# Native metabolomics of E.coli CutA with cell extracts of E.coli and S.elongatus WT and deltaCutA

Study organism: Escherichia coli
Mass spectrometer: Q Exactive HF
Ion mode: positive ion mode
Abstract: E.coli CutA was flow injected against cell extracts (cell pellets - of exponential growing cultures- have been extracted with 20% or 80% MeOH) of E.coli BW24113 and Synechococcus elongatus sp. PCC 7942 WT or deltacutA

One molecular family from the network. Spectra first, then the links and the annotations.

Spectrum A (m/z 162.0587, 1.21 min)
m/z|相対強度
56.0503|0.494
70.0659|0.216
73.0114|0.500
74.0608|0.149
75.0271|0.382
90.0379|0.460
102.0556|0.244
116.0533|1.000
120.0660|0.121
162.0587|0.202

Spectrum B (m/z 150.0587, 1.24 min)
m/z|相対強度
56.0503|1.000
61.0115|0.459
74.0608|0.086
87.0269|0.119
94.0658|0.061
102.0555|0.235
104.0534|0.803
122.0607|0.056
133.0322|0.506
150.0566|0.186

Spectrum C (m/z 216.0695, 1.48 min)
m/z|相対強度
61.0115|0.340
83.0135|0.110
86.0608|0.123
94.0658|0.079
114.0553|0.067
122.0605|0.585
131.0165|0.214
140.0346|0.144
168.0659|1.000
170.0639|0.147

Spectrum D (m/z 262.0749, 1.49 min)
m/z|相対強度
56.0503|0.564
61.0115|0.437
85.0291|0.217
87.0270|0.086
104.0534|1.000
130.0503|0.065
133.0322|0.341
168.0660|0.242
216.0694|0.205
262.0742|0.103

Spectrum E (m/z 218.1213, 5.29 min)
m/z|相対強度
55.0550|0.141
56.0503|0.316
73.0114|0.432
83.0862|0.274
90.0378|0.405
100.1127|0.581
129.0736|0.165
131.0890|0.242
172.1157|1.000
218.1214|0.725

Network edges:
D vs B: delta m/z 112.0162, +C5H4O3
C vs B: delta m/z 66.0108, +C4H2O
A vs B: delta m/z 12.0000, +C
E vs A: delta m/z 56.0627, +C4H8

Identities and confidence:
B: Neutral formula C5H11NO2S ([M+H]+); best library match Methionine, SMILES CSCCC(N)C(=O)O. (Organic acids and derivatives / Carboxylic acids and derivatives)
D: Assigned ions: 104.0534 C4H10NS+, 61.0115 C2H5S+, 56.0503 C3H6N+. Ion formula C10H16NO5S+; adduct and structure open. Likely class: Carboxylic acids and derivatives.
C: Fragment formulas: 168.0659 C8H10NO3+, 122.0605 C7H8NO+, 61.0115 C2H5S+. Ion formula C9H14NO3S+; adduct and structure open. Likely class: Carboxylic acids and derivatives. May be an in-source fragment of D.
A: Main product ions: 116.0533 C5H10NS+, 73.0114 C3H5S+, 56.0503 C3H6N+. Ion formula C6H12NO2S+; adduct and structure open.
E: Main product ions: 172.1157 C9H18NS+, 100.1127 C6H14N+, 73.0114 C3H5S+. Ion formula C10H20NO2S+; adduct and structure open. Likely class: Carboxylic acids and derivatives.
